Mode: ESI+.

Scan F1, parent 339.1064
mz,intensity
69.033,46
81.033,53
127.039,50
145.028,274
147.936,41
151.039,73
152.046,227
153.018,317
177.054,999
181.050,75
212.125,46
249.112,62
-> Ion formula C16H19O8+; adduct and structure open. Estimated probability 1.00. Retention 8.2 min.
Peak assignments: 69.033 = C4H5O+; 81.033 = C5H5O+; 127.039 = C6H7O3+; 145.028 = C9H5O2+; 151.039 = C8H7O3+; 152.046 = C8H8O3+•; 153.018 = C7H5O4+; 177.054 = C10H9O3+; 181.050 = C9H9O4+; 249.112 = C14H17O4+ (C2H2O4 lost)

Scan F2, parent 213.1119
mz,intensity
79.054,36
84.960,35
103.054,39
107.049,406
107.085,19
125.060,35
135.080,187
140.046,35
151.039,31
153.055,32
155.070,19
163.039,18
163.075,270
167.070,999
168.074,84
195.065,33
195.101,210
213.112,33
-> Ion formula C11H17O4+; adduct and structure open. Class: Phenols. Estimated probability 1.00. Retention 8.2 min.
Peak assignments: 107.049 = C7H7O+; 135.080 = C9H11O+ (C2H6O3 lost); 163.075 = C10H11O2+ (CH6O2 lost); 167.070 = C9H11O3+ (C2H6O lost); 195.101 = C11H15O3+ (H2O lost); 213.112 = C11H17O4+ (precursor)

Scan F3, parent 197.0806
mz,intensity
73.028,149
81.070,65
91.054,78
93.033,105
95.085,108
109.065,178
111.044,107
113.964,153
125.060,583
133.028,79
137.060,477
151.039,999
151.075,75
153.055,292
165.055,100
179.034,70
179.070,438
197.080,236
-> Ion formula C10H13O4+; adduct and structure open. Estimated probability 1.00. Retention 8.2 min.
Peak assignments: 73.028 = C3H5O2+; 81.070 = C6H9+; 91.054 = C7H7+; 93.033 = C6H5O+; 95.085 = C7H11+; 109.065 = C7H9O+ (C3H4O3 lost); 111.044 = C6H7O2+ (C4H6O2 lost); 125.060 = C7H9O2+ (C3H4O2 lost); 133.028 = C8H5O2+ (C2H8O2 lost); 137.060 = C8H9O2+ (C2H4O2 lost); 151.039 = C8H7O3+ (C2H6O lost); 151.075 = C9H11O2+ (CH2O2 lost); 153.055 = C8H9O3+ (C2H4O lost); 165.055 = C9H9O3+ (CH4O lost); 179.070 = C10H11O3+ (H2O lost); 197.080 = C10H13O4+ (precursor)

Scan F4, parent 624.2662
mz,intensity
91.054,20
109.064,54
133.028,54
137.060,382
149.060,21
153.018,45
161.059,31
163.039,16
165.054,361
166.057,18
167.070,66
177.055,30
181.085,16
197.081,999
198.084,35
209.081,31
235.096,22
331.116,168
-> Ion C30H42NO13+, likely [M+NH4]+ of C30H38O13; structure open. Class: Dibenzylbutane lignans. Estimated probability 0.99. Retention 8.2 min.
Peak assignments: 109.064 = C7H9O+; 133.028 = C8H5O2+; 137.060 = C8H9O2+; 153.018 = C7H5O4+; 165.054 = C9H9O3+; 167.070 = C9H11O3+; 197.081 = C10H13O4+; 331.116 = C18H19O6+

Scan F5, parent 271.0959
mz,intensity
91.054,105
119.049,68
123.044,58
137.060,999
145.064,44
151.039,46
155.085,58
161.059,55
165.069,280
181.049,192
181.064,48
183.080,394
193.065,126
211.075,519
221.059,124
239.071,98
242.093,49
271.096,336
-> Ion formula C16H15O4+; adduct and structure open. Estimated probability 1.00. Retention 8.3 min.
Peak assignments: 91.054 = C7H7+; 119.049 = C8H7O+; 123.044 = C7H7O2+; 137.060 = C8H9O2+; 145.064 = C10H9O+; 151.039 = C8H7O3+; 155.085 = C12H11+; 161.059 = C10H9O2+; 165.069 = C13H9+; 181.049 = C9H9O4+ (C7H6 lost); 181.064 = C13H9O+ (C3H6O3 lost); 183.080 = C13H11O+ (C3H4O3 lost); 193.065 = C14H9O+ (C2H6O3 lost); 211.075 = C14H11O2+ (C2H4O2 lost); 221.059 = C15H9O2+ (CH6O2 lost); 271.096 = C16H15O4+ (precursor)

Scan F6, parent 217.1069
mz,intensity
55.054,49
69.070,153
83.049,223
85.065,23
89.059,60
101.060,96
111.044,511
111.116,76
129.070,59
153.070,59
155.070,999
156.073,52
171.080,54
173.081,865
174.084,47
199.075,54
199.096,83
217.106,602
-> Ion formula C10H17O5+; adduct and structure open. Estimated probability 0.99. Retention 8.3 min.
Peak assignments: 55.054 = C4H7+; 69.070 = C5H9+; 83.049 = C5H7O+; 89.059 = C4H9O2+; 101.060 = C5H9O2+; 111.044 = C6H7O2+; 111.116 = C8H15+; 155.070 = C8H11O3+ (C2H6O2 lost); 173.081 = C8H13O4+ (C2H4O lost); 199.096 = C10H15O4+ (H2O lost); 217.106 = C10H17O5+ (precursor)

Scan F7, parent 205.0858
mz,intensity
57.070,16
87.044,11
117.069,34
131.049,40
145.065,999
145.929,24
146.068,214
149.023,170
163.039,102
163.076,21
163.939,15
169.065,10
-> Ion formula C12H13O3+; adduct and structure open. Estimated probability 1.00. Retention 8.3 min.
Peak assignments: 131.049 = C9H7O+ (C3H6O2 lost); 145.065 = C10H9O+ (C2H4O2 lost); 149.023 = C8H5O3+ (C4H8 lost); 163.039 = C9H7O3+ (C3H6 lost)

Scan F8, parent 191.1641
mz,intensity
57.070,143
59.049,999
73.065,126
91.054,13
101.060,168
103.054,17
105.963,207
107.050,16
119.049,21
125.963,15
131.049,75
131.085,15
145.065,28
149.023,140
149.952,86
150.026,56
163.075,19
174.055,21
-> Ion C10H23O3+, likely [M+H]+ of C10H22O3; structure open. Estimated probability 0.91. Retention 8.3 min.
Peak assignments: 57.070 = C4H9+; 59.049 = C3H7O+; 73.065 = C4H9O+; 101.060 = C5H9O2+ (C5H14O lost)
Chance of each structure for C10H22O3 [M+H]+: 1-(1-butoxypropan-2-yloxy)propan-2-ol, CCCCOCC(C)OCC(C)O: 20%; 2-(2-butoxypropoxy)propan-1-ol, CCCCOC(C)COC(C)CO: 4%; other: 76%

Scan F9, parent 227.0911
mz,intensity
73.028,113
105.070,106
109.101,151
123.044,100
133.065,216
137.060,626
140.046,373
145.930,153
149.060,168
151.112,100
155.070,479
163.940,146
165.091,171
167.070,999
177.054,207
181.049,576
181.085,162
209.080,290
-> Ion formula C11H15O5+; adduct and structure open. Class: Organooxygen compounds. Estimated probability 1.00. Retention 8.3 min.
Peak assignments: 73.028 = C3H5O2+; 105.070 = C8H9+; 109.101 = C8H13+; 123.044 = C7H7O2+; 133.065 = C9H9O+ (C2H6O4 lost); 137.060 = C8H9O2+ (C3H6O3 lost); 140.046 = C7H8O3+•; 149.060 = C9H9O2+ (C2H6O3 lost); 155.070 = C8H11O3+ (C3H4O2 lost); 165.091 = C10H13O2+ (CH2O3 lost); 167.070 = C9H11O3+ (C2H4O2 lost); 177.054 = C10H9O3+ (CH6O2 lost); 181.049 = C9H9O4+ (C2H6O lost); 181.085 = C10H13O3+ (CH2O2 lost); 209.080 = C11H13O4+ (H2O lost)

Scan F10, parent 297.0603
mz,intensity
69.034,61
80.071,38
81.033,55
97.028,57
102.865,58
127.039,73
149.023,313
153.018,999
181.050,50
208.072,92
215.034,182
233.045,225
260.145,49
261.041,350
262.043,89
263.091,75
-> Ion formula C13H13O8+; adduct and structure open. Estimated probability 0.91. Retention 8.3 min.
Peak assignments: 69.034 = C4H5O+; 81.033 = C5H5O+; 97.028 = C5H5O2+; 127.039 = C6H7O3+; 149.023 = C8H5O3+; 153.018 = C7H5O4+; 181.050 = C9H9O4+; 215.034 = C12H7O4+ (CH6O4 lost); 233.045 = C12H9O5+ (CH2O2 + H2O lost)

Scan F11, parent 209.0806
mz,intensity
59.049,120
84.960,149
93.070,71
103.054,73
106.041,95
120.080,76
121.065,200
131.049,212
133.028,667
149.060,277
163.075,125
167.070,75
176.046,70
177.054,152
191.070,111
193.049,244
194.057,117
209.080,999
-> Formula only (level 4): ion C11H13O4+; adduct uncertain. Possibly an in-source product of F9. Retention 8.3 min.
Peak assignments: 59.049 = C3H7O+; 93.070 = C7H9+; 103.054 = C8H7+; 106.041 = C7H6O+•; 121.065 = C8H9O+ (C3H4O3 lost); 131.049 = C9H7O+ (C2H6O3 lost); 133.028 = C8H5O2+ (C3H8O2 lost); 149.060 = C9H9O2+ (C2H4O2 lost); 163.075 = C10H11O2+ (CH2O2 lost); 167.070 = C9H11O3+ (C2H2O lost); 176.046 = C10H8O3+•; 177.054 = C10H9O3+ (CH4O lost); 191.070 = C11H11O3+ (H2O lost); 193.049 = C10H9O4+ (CH4 lost); 194.057 = C10H10O4+•; 209.080 = C11H13O4+ (precursor)

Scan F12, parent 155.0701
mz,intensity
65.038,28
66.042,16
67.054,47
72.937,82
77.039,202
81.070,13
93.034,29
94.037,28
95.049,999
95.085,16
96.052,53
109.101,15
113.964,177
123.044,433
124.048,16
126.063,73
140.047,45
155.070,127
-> Ion formula C8H11O3+; adduct and structure open. Class: Phenols. Estimated probability 1.00. Retention 8.4 min.
Peak assignments: 67.054 = C5H7+ (C3H4O3 lost); 77.039 = C6H5+ (C2H6O3 lost); 95.049 = C6H7O+ (C2H4O2 lost); 123.044 = C7H7O2+ (CH4O lost); 155.070 = C8H11O3+ (precursor)

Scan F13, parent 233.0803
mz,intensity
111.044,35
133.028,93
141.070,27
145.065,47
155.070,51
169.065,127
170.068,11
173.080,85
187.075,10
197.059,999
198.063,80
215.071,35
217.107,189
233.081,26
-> Ion C13H13O4+, likely [M+H]+ of C13H12O4; structure open. Estimated probability 0.82. Retention 8.4 min.
Peak assignments: 133.028 = C8H5O2+; 145.065 = C10H9O+ (C3H4O3 lost); 169.065 = C12H9O+ (CH2O2 + H2O lost); 197.059 = C13H9O2+ (2 H2O lost); 233.081 = C13H13O4+ (precursor)
Chance of each structure for C13H12O4 [M+H]+: 2-hydroxy-3-naphthalen-1-yloxypropanoic acid, O=C(O)C(O)COc1cccc2ccccc12: 15%; other: 85%

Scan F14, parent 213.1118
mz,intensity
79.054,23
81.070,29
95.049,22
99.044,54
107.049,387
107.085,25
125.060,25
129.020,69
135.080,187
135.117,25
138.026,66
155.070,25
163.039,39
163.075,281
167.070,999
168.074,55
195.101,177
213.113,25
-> Ion formula C11H17O4+; adduct and structure open. Estimated probability 1.00. Retention 8.4 min.
Peak assignments: 99.044 = C5H7O2+; 107.049 = C7H7O+; 135.080 = C9H11O+ (C2H6O3 lost); 163.075 = C10H11O2+ (CH6O2 lost); 167.070 = C9H11O3+ (C2H6O lost); 195.101 = C11H15O3+ (H2O lost); 213.113 = C11H17O4+ (precursor)

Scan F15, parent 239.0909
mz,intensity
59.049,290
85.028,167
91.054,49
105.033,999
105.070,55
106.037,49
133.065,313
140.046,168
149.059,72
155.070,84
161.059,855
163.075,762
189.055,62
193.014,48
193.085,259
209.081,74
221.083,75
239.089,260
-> Ion C12H15O5+, likely [M+H]+ of C12H14O5; structure open. Estimated probability 0.93. Retention 8.4 min.
Peak assignments: 59.049 = C3H7O+; 85.028 = C4H5O2+; 91.054 = C7H7+; 105.033 = C7H5O+; 105.070 = C8H9+; 133.065 = C9H9O+; 140.046 = C7H8O3+•; 149.059 = C9H9O2+ (C3H6O3 lost); 155.070 = C8H11O3+ (C4H4O2 lost); 161.059 = C10H9O2+ (C2H6O3 lost); 163.075 = C10H11O2+ (C2H4O3 lost); 189.055 = C11H9O3+ (CH6O2 lost); 193.085 = C11H13O3+ (CH2O2 lost); 209.081 = C11H13O4+ (CH2O lost); 239.089 = C12H15O5+ (precursor)

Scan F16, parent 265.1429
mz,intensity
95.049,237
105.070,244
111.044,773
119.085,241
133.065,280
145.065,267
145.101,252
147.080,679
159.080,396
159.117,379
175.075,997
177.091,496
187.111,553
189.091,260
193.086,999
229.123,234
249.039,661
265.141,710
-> No confident match or formula. Retention 8.4 min.

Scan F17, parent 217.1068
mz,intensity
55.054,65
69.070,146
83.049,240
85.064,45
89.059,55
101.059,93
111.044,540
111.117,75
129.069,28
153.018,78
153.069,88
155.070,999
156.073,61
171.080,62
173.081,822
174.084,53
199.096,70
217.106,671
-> Ion formula C10H17O5+; adduct and structure open. Estimated probability 0.99. Retention 8.4 min.
Peak assignments: 55.054 = C4H7+; 69.070 = C5H9+; 83.049 = C5H7O+; 85.064 = C5H9O+; 89.059 = C4H9O2+; 101.059 = C5H9O2+; 111.044 = C6H7O2+; 111.117 = C8H15+; 155.070 = C8H11O3+ (C2H6O2 lost); 173.081 = C8H13O4+ (C2H4O lost); 199.096 = C10H15O4+ (H2O lost); 217.106 = C10H17O5+ (precursor)

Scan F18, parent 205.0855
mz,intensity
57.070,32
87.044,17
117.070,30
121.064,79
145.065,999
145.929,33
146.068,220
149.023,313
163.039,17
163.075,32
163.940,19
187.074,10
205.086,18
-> Ion formula C12H13O3+; adduct and structure open. Estimated probability 1.00. Retention 8.4 min.
Peak assignments: 121.064 = C8H9O+ (C4H4O2 lost); 145.065 = C10H9O+ (C2H4O2 lost); 149.023 = C8H5O3+ (C4H8 lost); 205.086 = C12H13O3+ (precursor)

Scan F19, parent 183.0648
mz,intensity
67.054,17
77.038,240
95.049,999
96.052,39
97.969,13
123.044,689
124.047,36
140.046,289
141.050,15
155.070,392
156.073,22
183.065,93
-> Ion C9H11O4+, likely [M+H]+ of C9H10O4; structure open. Estimated probability 0.95. Retention 8.5 min.
Peak assignments: 77.038 = C6H5+; 95.049 = C6H7O+ (C3H4O3 lost); 123.044 = C7H7O2+ (C2H4O2 lost); 140.046 = C7H8O3+•; 155.070 = C8H11O3+ (CO lost); 183.065 = C9H11O4+ (precursor)
Chance of each structure for C9H10O4 [M+H]+: Syringaldehyde, COc1cc(C=O)cc(OC)c1O: 28%; 5-hydroxy-2,4-dimethoxybenzaldehyde, COc1cc(OC)c(C=O)cc1O: 3%; 4-hydroxy-2,5-dimethoxybenzaldehyde, COc1cc(C=O)c(OC)cc1O: 3%; other: 66%

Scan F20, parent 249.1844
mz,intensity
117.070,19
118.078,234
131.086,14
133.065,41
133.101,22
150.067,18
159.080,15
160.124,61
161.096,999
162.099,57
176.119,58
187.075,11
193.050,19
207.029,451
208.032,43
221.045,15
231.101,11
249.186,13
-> Ion formula C16H25O2+; adduct and structure open. May be an in-source fragment. Estimated probability 0.98. Retention 8.5 min.
Peak assignments: 118.078 = C9H10+•; 133.065 = C9H9O+; 161.096 = C11H13O+ (C5H12O lost); 249.186 = C16H25O2+ (precursor)

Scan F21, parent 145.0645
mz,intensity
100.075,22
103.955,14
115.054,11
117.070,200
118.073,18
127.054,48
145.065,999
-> Ion formula C10H9O+; adduct and structure open. Estimated probability 1.00. Retention 8.5 min.
Peak assignments: 115.054 = C9H7+ (CH2O lost); 117.070 = C9H9+ (CO lost); 127.054 = C10H7+ (H2O lost); 145.065 = C10H9O+ (precursor)

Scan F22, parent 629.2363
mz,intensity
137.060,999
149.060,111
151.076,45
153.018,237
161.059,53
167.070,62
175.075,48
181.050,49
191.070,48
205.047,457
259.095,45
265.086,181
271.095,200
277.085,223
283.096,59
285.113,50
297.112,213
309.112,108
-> Unknown. Retention 8.5 min.

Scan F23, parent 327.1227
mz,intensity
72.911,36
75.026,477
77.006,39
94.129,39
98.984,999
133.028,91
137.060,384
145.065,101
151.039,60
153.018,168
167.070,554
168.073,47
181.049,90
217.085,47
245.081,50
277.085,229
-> No confident match or formula. Retention 8.5 min.

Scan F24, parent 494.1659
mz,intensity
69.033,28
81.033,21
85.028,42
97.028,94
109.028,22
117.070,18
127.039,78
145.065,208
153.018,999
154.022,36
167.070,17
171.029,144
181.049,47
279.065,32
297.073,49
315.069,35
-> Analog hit: 5,8-dihydroxy-4-oxo-1,2,3,4-tetrahydro-1-naphthalenyl 6-o-(3,4,5-trihydroxybenzoyl)-beta-d-glucopyranoside | O=C(OCC1OC(OC2CCC(=O)c3c(O)ccc(O)c32)C(O)C(O)C1O)c1cc(O)c(O)c(O)c1 | [M+NH4]+ | delta -31.9898 | -O2. Likely C23H24O11, observed as [M+NH4]+. Suggests two oxygens fewer. The link is tentative. Retention 8.5 min.
Peak assignments: 81.033 = C5H5O+; 85.028 = C4H5O2+; 97.028 = C5H5O2+; 109.028 = C6H5O2+; 117.070 = C9H9+; 127.039 = C6H7O3+; 145.065 = C10H9O+; 153.018 = C7H5O4+; 171.029 = C7H7O5+

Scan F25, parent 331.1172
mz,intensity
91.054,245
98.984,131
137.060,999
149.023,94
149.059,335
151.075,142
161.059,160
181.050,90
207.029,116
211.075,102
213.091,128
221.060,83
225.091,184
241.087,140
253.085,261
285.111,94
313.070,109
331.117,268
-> Ion C18H19O6+, likely [M+H]+ of C18H18O6; structure open. Estimated probability 0.86. Retention 8.6 min.
Peak assignments: 91.054 = C7H7+; 137.060 = C8H9O2+; 149.023 = C8H5O3+; 149.059 = C9H9O2+; 151.075 = C9H11O2+; 161.059 = C10H9O2+; 181.050 = C9H9O4+; 207.029 = C10H7O5+; 211.075 = C14H11O2+; 213.091 = C14H13O2+; 221.060 = C15H9O2+; 225.091 = C15H13O2+; 253.085 = C16H13O3+ (C2H6O3 lost); 285.111 = C17H17O4+ (CH2O2 lost); 331.117 = C18H19O6+ (precursor)

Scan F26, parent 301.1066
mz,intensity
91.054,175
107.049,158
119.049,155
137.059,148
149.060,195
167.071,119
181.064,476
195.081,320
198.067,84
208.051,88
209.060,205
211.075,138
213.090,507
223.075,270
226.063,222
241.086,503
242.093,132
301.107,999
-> Ion C17H17O5+, likely [M+H]+ of C17H16O5; structure open. Estimated probability 0.94. Retention 8.6 min.
Peak assignments: 91.054 = C7H7+; 107.049 = C7H7O+; 119.049 = C8H7O+; 137.059 = C8H9O2+; 149.060 = C9H9O2+; 167.071 = C9H11O3+; 181.064 = C13H9O+; 195.081 = C14H11O+; 198.067 = C13H10O2+•; 208.051 = C14H8O2+•; 209.060 = C14H9O2+ (C3H8O3 lost); 211.075 = C14H11O2+ (C3H6O3 lost); 213.090 = C14H13O2+ (C3H4O3 lost); 223.075 = C15H11O2+ (C2H6O3 lost); 226.063 = C14H10O3+•; 241.086 = C15H13O3+ (C2H4O2 lost); 242.093 = C15H14O3+•; 301.107 = C17H17O5+ (precursor)

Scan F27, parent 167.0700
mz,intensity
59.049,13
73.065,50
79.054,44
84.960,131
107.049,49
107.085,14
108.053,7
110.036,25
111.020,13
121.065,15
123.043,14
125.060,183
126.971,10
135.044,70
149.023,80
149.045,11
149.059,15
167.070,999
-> Ion formula C9H11O3+; adduct and structure open. May be an in-source fragment. Estimated probability 1.00. Retention 8.6 min.
Peak assignments: 59.049 = C3H7O+; 79.054 = C6H7+ (C3H4O3 lost); 107.049 = C7H7O+ (C2H4O2 lost); 110.036 = C6H6O2+•; 121.065 = C8H9O+ (CH2O2 lost); 123.043 = C7H7O2+ (C2H4O lost); 125.060 = C7H9O2+ (C2H2O lost); 135.044 = C8H7O2+ (CH4O lost); 149.059 = C9H9O2+ (H2O lost); 167.070 = C9H11O3+ (precursor)

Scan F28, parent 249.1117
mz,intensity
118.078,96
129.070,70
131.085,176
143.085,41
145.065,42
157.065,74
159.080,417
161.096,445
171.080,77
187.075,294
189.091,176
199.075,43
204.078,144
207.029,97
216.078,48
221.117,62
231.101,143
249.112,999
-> Ion formula C14H17O4+; adduct and structure open. Estimated probability 1.00. Retention 8.6 min.
Peak assignments: 118.078 = C9H10+•; 129.070 = C10H9+; 131.085 = C10H11+; 143.085 = C11H11+; 145.065 = C10H9O+; 157.065 = C11H9O+ (C3H8O3 lost); 159.080 = C11H11O+ (C3H6O3 lost); 161.096 = C11H13O+ (C3H4O3 lost); 171.080 = C12H11O+ (C2H6O3 lost); 187.075 = C12H11O2+ (C2H6O2 lost); 189.091 = C12H13O2+ (C2H4O2 lost); 199.075 = C13H11O2+ (CH6O2 lost); 204.078 = C12H12O3+•; 216.078 = C13H12O3+•; 221.117 = C13H17O3+ (CO lost); 231.101 = C14H15O3+ (H2O lost); 249.112 = C14H17O4+ (precursor)

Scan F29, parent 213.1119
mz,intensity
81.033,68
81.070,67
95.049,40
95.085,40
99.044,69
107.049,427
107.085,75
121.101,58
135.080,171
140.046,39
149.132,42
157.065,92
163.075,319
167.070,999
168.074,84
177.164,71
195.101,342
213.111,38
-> Ion formula C11H17O4+; adduct and structure open. Class: Phenols. Estimated probability 1.00. Retention 8.6 min.
Peak assignments: 81.033 = C5H5O+; 81.070 = C6H9+; 95.049 = C6H7O+; 95.085 = C7H11+; 99.044 = C5H7O2+; 107.049 = C7H7O+; 107.085 = C8H11+; 121.101 = C9H13+ (C2H4O4 lost); 135.080 = C9H11O+ (C2H6O3 lost); 163.075 = C10H11O2+ (CH6O2 lost); 167.070 = C9H11O3+ (C2H6O lost); 195.101 = C11H15O3+ (H2O lost); 213.111 = C11H17O4+ (precursor)

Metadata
The study covers: Aspergillaceae sp., Meruliaceae sp.
Mass spectrometer: Q Exactive Plus
Preparation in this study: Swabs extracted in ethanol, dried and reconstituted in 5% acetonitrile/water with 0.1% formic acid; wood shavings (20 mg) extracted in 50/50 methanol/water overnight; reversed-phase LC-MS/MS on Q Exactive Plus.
Extract: 50/50 methanol/water
Material: unwetted wood shavings
Data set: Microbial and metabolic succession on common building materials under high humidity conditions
